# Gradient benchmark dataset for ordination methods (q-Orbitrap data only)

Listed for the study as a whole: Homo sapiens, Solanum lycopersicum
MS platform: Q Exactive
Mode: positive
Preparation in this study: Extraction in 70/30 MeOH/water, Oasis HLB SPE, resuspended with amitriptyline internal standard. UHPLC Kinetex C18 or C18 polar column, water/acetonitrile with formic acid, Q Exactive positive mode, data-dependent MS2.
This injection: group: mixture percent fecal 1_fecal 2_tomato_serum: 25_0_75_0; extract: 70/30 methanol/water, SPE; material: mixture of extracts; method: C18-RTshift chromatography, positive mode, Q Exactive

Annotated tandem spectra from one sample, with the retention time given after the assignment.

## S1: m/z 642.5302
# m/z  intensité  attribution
81.070  6  C6H9+
83.085  11  C6H11+
95.085  16  C7H11+
97.101  31  C7H13+
98.973  6
107.086  13  C8H11+
109.101  8  C8H13+
125.096  15  C8H13O+
147.117  7
171.060  6
189.112  15  C9H17O4+
227.127  100  C12H19O4+
271.273  7
277.216  14  C18H29O2+
313.274  26  C19H37O3+
338.991  7
351.253  17  C21H35O4+
589.483  17  C37H65O5+ (loss of 2 H2O + NH3)
600.532  7
Assignment: Composition C37H72NO7+; not identified further. Eluted at 12.5 min.

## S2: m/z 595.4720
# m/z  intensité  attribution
79.054  24  C6H7+
81.070  32  C6H9+
91.054  13  C7H7+
93.070  32  C7H9+
95.085  33  C7H11+
105.070  20  C8H9+
107.086  18  C8H11+
109.101  17  C8H13+
117.070  8  C9H9+
119.086  16  C9H11+
121.101  16
131.086  13  C10H11+
133.101  20
135.117  17
145.101  14  C11H13+
147.117  10
149.132  8  C11H17+
159.117  16  C12H15+
161.132  8  C12H17+
173.132  12  C13H17+
261.221  7  C18H29O+
595.472  100  C39H63O4+ precursor
Assignment: Composition C39H63O4+; not identified further. Class: Glycerolipids. Eluted at 12.5 min.

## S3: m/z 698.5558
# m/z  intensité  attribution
79.054  4
81.070  5  C6H9+
82.065  3
91.054  3
93.070  5  C7H9+
94.065  13  C6H8N+
95.086  5  C7H11+
96.081  3
119.085  4
250.253  6  C17H32N+
256.263  4
262.253  100  C18H32N+
280.263  9  C18H34NO+
500.482  8  C34H62NO+
518.493  14  C34H64NO2+
680.545  7  C40H74NO7+ (loss of H2O)
Assignment: Likely formula C40H75NO8 ([M+H]+, ion C40H76NO8+). Class: Sphingolipids. Eluted at 12.5 min.

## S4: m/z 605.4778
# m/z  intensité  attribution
71.086  23  C5H11+
79.054  28  C6H7+
81.070  41  C6H9+
91.054  30  C7H7+
93.070  35  C7H9+
95.085  47  C7H11+
105.070  43  C8H9+
107.085  36  C8H11+
109.101  27  C8H13+
119.086  37  C9H11+
131.086  27  C10H11+
133.101  31
145.102  33  C11H13+
147.117  23
159.117  23  C12H15+
185.132  30  C14H17+
219.174  23  C15H23O+
257.190  26  C18H25O+
275.200  100  C18H27O2+
313.274  93  C19H37O3+
349.236  39
587.466  52  C37H63O5+ (loss of H2O)
Assignment: Composition C37H65O6+; not identified further. Eluted at 12.4 min.

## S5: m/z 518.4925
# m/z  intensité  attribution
81.070  6  C6H9+
82.065  3
83.086  4
85.101  3
91.054  4  C7H7+
93.070  5  C7H9+
94.065  13  C6H8N+
95.085  4  C7H11+
96.081  4  C6H10N+
105.070  4
119.085  7  C9H11+
133.101  4
250.253  6  C17H32N+
262.253  100  C18H32N+
275.063  3
280.264  12  C18H34NO+
403.804  3
518.492  6  C34H64NO2+ precursor
Assignment: Likely formula C34H65NO3 ([M+H-H2O]+, ion C34H64NO2+). Eluted at 12.6 min.

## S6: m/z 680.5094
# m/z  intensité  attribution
79.054  7  C6H7+
81.070  23  C6H9+
83.086  6  C6H11+
93.070  6  C7H9+
95.086  14  C7H11+
109.065  7  C7H9O+
109.101  6  C8H13+
111.044  15  C6H7O2+
135.117  7
137.060  100  C8H9O2+
147.117  7
161.132  6  C12H17+
175.112  6  C12H15O+
203.179  8  C15H23+
231.174  13  C16H23O+
249.185  10  C16H25O2+
277.180  57  C17H25O3+
295.190  23  C17H27O4+
337.274  36  C21H37O3+
351.216  18  C20H31O5+
613.446  71  C38H61O6+ (loss of CH9NO2)
645.470  12  C39H65O7+ (loss of H2O + NH3)
Assignment: Likely formula C39H66O8 ([M+NH4]+, ion C39H70NO8+). Eluted at 12.3 min.

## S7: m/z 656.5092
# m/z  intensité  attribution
71.086  9  C5H11+
81.070  16  C6H9+
83.086  7  C6H11+
95.085  12  C7H11+
111.044  13  C6H7O2+
119.086  6  C9H11+
135.117  5
137.060  100  C8H9O2+
147.116  6
161.096  5  C11H13O+
163.111  5  C11H15O+
189.126  7  C13H17O+
203.179  6  C15H23+
231.173  8  C16H23O+
249.184  13  C16H25O2+
277.180  54  C17H25O3+
295.188  23
313.273  27  C19H37O3+
351.217  16  C20H31O5+
555.103  5
589.447  65  C36H61O6+ (loss of CH9NO2)
621.466  14
Assignment: Likely formula C37H66O8 ([M+NH4]+, ion C37H70NO8+). Eluted at 12.9 min.

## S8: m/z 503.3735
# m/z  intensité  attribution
79.054  10  C6H7+
81.070  17  C6H9+
91.902  8
93.070  17  C7H9+
95.086  22  C7H11+
97.101  8  C7H13+
105.070  9  C8H9+
107.085  12  C8H11+
119.085  13  C9H11+
121.101  13
133.101  16
145.101  16  C11H13+
147.117  17
149.133  8  C11H17+
157.101  9  C12H13+
159.117  16  C12H15+
173.132  9  C13H17+
393.314  10  C28H41O+
411.327  16  C28H43O2+ (loss of C3H8O3)
429.336  12  C28H45O3+ (loss of C3H6O2)
485.362  16  C31H49O4+ (loss of H2O)
503.373  100  C31H51O5+ precursor
Assignment: Composition C31H51O5+; not identified further. Eluted at 12.5 min.

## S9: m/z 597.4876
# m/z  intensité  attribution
79.054  15  C6H7+
81.070  37  C6H9+
83.085  9  C6H11+
91.054  10  C7H7+
93.070  21  C7H9+
95.085  35  C7H11+
105.070  8  C8H9+
107.085  16  C8H11+
109.101  20  C8H13+
119.085  13  C9H11+
121.101  18
123.117  10
131.085  8  C10H11+
133.101  14
135.116  10
145.101  7  C11H13+
147.117  7
149.133  7  C11H17+
161.133  7  C12H17+
311.296  6
541.461  5  C36H61O3+ (loss of C3H4O)
597.488  100  C39H65O4+ precursor
Assignment: Tentative composition C39H65O4+. Eluted at 13.1 min.

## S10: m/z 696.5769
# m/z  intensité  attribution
79.054  20  C6H7+
81.034  61  C5H5O+
81.070  37  C6H9+
93.070  13  C7H9+
95.049  82  C6H7O+
95.085  24  C7H11+
105.070  93  C8H9+
107.050  22  C7H7O+
107.086  10  C8H11+
109.101  18  C8H13+
113.059  9  C6H9O2+
119.085  22  C9H11+
121.065  14  C8H9O+
121.101  17
123.117  10
135.081  8
135.116  14
145.101  11  C11H13+
165.127  13  C11H17O+
219.211  17  C16H27+
283.242  9  C21H31+
301.253  100  C21H33O+
Assignment: Tentative composition C41H78NO7+. Eluted at 13.3 min.

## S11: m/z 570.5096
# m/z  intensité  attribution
79.054  8  C6H7+
81.070  18  C6H9+
83.086  9  C6H11+
91.054  10  C7H7+
93.070  8  C7H9+
95.085  18  C7H11+
97.101  7  C7H13+
105.070  7  C8H9+
107.086  7  C8H11+
109.101  9  C8H13+
119.085  10  C9H11+
133.102  7
135.117  6
245.225  6  C18H29+
262.253  53  C18H32N+
263.237  9  C18H31O+
272.260  7
280.263  47  C18H34NO+
298.274  18  C18H36NO2+
534.489  19  C34H64NO3+ (loss of 2 H2O)
552.498  100  C34H66NO4+ (loss of H2O)
570.506  6  C34H68NO5+ precursor
Assignment: Likely formula C34H67NO5 ([M+H]+, ion C34H68NO5+). Class: Sphingolipids. Eluted at 12.9 min.

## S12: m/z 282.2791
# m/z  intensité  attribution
71.086  9  C5H11+
81.070  21  C6H9+
83.086  48  C6H11+
85.101  10  C6H13+
86.060  12  C4H8NO+
93.070  11  C7H9+
95.086  33  C7H11+
97.065  21  C6H9O+
97.101  47  C7H13+
100.076  15  C5H10NO+
107.085  9  C8H11+
109.101  18  C8H13+
111.117  18  C8H15+
114.091  16  C6H12NO+
121.101  9
128.107  10  C7H14NO+
135.116  20
149.132  10  C11H17+
247.242  32  C18H31+ (loss of H2O + NH3)
265.253  29  C18H33O+ (loss of NH3)
267.999  11
282.279  100  C18H36NO+ precursor
Assignment: Composition C18H36NO+; not identified further. Class: Fatty Acyls. May be an in-source fragment. Eluted at 12.3 min.

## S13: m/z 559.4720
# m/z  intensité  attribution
79.054  16  C6H7+
81.070  100  C6H9+
83.086  8  C6H11+
91.054  8  C7H7+
93.070  15  C7H9+
95.086  91  C7H11+
105.070  5  C8H9+
107.085  14  C8H11+
109.101  32  C8H13+
119.085  8  C9H11+
121.101  10
123.116  16
131.086  7  C10H11+
133.101  7
135.117  9
137.133  14  C10H17+
145.101  5  C11H13+
147.117  9
149.132  7  C11H17+
173.133  8  C13H17+
223.170  5  C14H23O2+
279.232  33  C18H31O2+
Assignment: Tentative composition C36H63O4+. Eluted at 12.7 min.

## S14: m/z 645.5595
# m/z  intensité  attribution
79.054  24  C6H7+
81.070  98  C6H9+
93.070  49  C7H9+
95.085  100  C7H11+
105.070  34  C8H9+
107.086  61  C8H11+
109.101  69  C8H13+
119.085  38  C9H11+
121.101  65
123.117  40
131.086  17  C10H11+
133.101  46
135.117  43
145.101  22  C11H13+
147.116  40
149.132  37  C11H17+
159.117  18  C12H15+
161.132  21  C12H17+
163.148  18  C12H19+
175.148  23  C13H19+
201.163  19  C15H21+
627.548  24  C45H71O+ (loss of H2O)
Assignment: Formula only (level 4): ion C45H73O2+; adduct uncertain. Eluted at 13.2 min.

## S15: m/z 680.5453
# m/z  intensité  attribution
81.070  4  C6H9+
93.070  4
94.065  10  C6H8N+
95.085  4
250.253  5  C17H32N+
256.263  4  C16H34NO+
262.253  100  C18H32N+
280.264  6  C18H34NO+
500.483  8  C34H62NO+
502.498  4  C34H64NO+
518.491  5  C34H64NO2+
680.545  13  C40H74NO7+ precursor
Assignment: Likely formula C40H75NO8 ([M+H-H2O]+, ion C40H74NO7+). Eluted at 12.5 min.

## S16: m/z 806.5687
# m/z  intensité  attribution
86.096  22  C5H12N+
125.000  14  C2H6O4P+
184.073  100  C5H15NO4P+
Assignment: Lipid: PC 38:6 (C46H80NO8P, [M+H]+). Sum composition; the individual chains are not resolved. Eluted at 12.4 min.

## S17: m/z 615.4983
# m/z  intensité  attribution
79.055  10  C6H7+
81.070  30  C6H9+
83.086  13  C6H11+
91.054  9  C7H7+
93.070  19  C7H9+
95.086  21  C7H11+
105.070  11  C8H9+
107.085  16  C8H11+
109.101  11  C8H13+
119.085  17  C9H11+
121.101  12
131.085  9  C10H11+
133.101  10
135.117  9
145.101  13  C11H13+
147.117  8
161.132  8  C12H17+
173.132  6  C13H17+
175.148  6  C13H19+
189.164  6  C14H21+
597.487  12  C39H65O4+ (loss of H2O)
615.497  100  C39H67O5+ precursor
Assignment: Likely formula C39H66O5 ([M+H]+, ion C39H67O5+). Class: Glycerolipids. Eluted at 13.0 min.

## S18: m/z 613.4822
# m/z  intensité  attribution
79.054  20  C6H7+
81.070  45  C6H9+
91.054  15  C7H7+
93.070  31  C7H9+
95.085  48  C7H11+
105.070  22  C8H9+
107.085  25  C8H11+
109.101  26  C8H13+
119.085  23  C9H11+
121.101  23
123.117  12
131.085  18  C10H11+
133.101  20
135.117  17
145.101  19  C11H13+
147.117  20
159.117  18  C12H15+
161.132  13  C12H17+
173.132  13  C13H17+
335.258  19  C21H35O3+
595.472  13  C39H63O4+ (loss of H2O)
613.482  100  C39H65O5+ precursor
Assignment: Composition C39H65O5+; not identified further. Class: Glycerolipids. Eluted at 12.5 min.

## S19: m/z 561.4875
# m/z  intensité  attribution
79.054  12  C6H7+
81.070  100  C6H9+
83.086  18  C6H11+
91.054  6  C7H7+
93.070  19  C7H9+
95.085  96  C7H11+
97.101  7  C7H13+
107.085  12  C8H11+
109.101  31  C8H13+
119.086  7  C9H11+
121.101  18
123.117  17
131.085  9  C10H11+
133.101  9
135.116  11
137.132  13  C10H17+
147.117  7
149.132  8  C11H17+
159.116  6  C12H15+
261.220  5
279.232  29  C18H31O2+
561.485  18  C36H65O4+ precursor
Assignment: Composition C36H65O4+; not identified further. Eluted at 13.4 min.
